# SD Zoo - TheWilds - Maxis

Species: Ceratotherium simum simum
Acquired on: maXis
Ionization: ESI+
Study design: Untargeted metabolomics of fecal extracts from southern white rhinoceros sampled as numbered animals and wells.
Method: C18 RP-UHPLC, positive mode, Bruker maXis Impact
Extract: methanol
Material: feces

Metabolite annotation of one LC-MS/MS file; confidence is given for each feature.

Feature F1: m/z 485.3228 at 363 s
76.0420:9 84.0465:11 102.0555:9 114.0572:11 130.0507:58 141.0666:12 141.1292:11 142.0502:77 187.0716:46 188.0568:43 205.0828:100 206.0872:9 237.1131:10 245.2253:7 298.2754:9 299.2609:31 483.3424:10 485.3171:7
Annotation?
C25H45N2O7+; most likely C25H44N2O7 as [M+H]+. No structure assigned. Class: Carboxylic acids and derivatives.
Fragment ions: 84.0465 = C4H6NO+; 102.0555 = C4H8NO2+; 114.0572 = C5H8NO2+; 130.0507 = C5H8NO3+; 141.0666 = C6H9N2O2+; 141.1292 = C9H17O+; 142.0502 = C6H8NO3+; 187.0716 = C7H11N2O4+; 188.0568 = C7H10NO5+; 205.0828 = C7H13N2O5+; 245.2253 = C13H29N2O2+; 298.2754 = C18H36NO2+; 299.2609 = C18H35O3+

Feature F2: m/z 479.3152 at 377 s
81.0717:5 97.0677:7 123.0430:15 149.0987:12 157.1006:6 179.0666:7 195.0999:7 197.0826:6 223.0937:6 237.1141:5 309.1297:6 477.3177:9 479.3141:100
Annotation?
Ion formula C29H44NaO4+; adduct and structure open. This ion alone may not settle the call.
Fragment ions: 81.0717 = C6H9+; 149.0987 = C10H13O+; 195.0999 = C9H16NaO3+; 223.0937 = C10H16NaO4+; 479.3141 = C29H44NaO4+ precursor

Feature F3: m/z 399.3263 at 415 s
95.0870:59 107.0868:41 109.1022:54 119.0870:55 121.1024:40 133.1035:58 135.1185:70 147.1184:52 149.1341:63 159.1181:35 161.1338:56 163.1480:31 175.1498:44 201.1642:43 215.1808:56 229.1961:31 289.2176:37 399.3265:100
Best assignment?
Ion formula C27H43O2+; adduct and structure open.
Fragment ions: 95.0870 = C7H11+; 107.0868 = C8H11+; 109.1022 = C8H13+; 119.0870 = C9H11+; 121.1024 = C9H13+; 133.1035 = C10H13+; 135.1185 = C10H15+; 147.1184 = C11H15+; 149.1341 = C11H17+; 159.1181 = C12H15+; 161.1338 = C12H17+; 163.1480 = C12H19+; 175.1498 = C13H19+; 201.1642 = C15H21+; 215.1808 = C16H23+; 229.1961 = C17H25+; 289.2176 = C19H29O2+; 399.3265 = C27H43O2+ precursor

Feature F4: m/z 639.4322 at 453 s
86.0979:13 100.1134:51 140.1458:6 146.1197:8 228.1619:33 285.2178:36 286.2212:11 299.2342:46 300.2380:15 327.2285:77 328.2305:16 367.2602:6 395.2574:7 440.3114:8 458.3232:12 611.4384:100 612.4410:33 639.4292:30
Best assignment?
C33H59N4O8+; most likely C33H58N4O8 as [M+H]+. No structure assigned.
Possible structures for C33H58N4O8 [M+H]+ (probability): 23% Sporidesmolide-I, CC(C)CC1N=C(O)C(C(C)C)N=C(O)C(C(C)C)OC(=O)C(CC(C)C)N(C)C(=O)C(C(C)C)N=C(O)C(C(C)C)OC1=O; 22% CC(C)CC1NC(=O)C(C(C)C)NC(=O)CC(C)COC(=O)C(CC(C)C)N(C)C(=O)C(C(C)C)NC(=O)C(C(C)C)OC1=O; 55% not listed
Fragment ions: 86.0979 = C5H12N+; 100.1134 = C6H14N+; 140.1458 = C9H18N+; 146.1197 = C7H16NO2+; 228.1619 = C12H22NO3+; 285.2178 = C15H29N2O3+; 299.2342 = C16H31N2O3+; 611.4384 = C32H59N4O7+ loss of CO

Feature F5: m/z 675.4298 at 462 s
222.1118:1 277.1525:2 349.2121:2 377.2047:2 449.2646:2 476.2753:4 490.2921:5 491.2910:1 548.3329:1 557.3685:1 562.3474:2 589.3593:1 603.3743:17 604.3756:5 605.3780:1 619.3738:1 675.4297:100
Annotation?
C34H60N4NaO8+; most likely C34H60N4O8 as [M+Na]+. No structure assigned.
Possible structures for C34H60N4O8 [M+Na]+ (probability): 6% CC(C)CC1NC(=O)C(C(C)C)NC(=O)C(C(C)C)OC(=O)C(CC(C)C)N(C)C(=O)C(C(C)C)NC(=O)C(CC(C)C)OC1=O; 5% Sporidesmolide II, CCC(C)C1N=C(O)C(C(C)C)OC(=O)C(CC(C)C)N(C)C(=O)C(C(C)C)N=C(O)C(C(C)C)OC(=O)C(CC(C)C)N=C1O; 4% CC(C)CC1C(=O)OC(C(C)C)C(=O)NC(C(C)C)C(=O)N(C)C(CC(C)C)C(=O)OC(C(C)C)C(=O)NC(C(C)C)C(=O)N1C (in silico); 3% CCC(C)C1C(=O)OC(C(C)C)C(=O)NC(C(C)C)C(=O)N(C)C(CC(C)C)C(=O)OC(C(C)C)C(=O)NC(C(C)C)C(=O)N1C (in silico); 82% not listed
Fragment ions: 619.3738 = C30H52N4NaO8+ loss of C4H8; 675.4297 = C34H60N4NaO8+ precursor
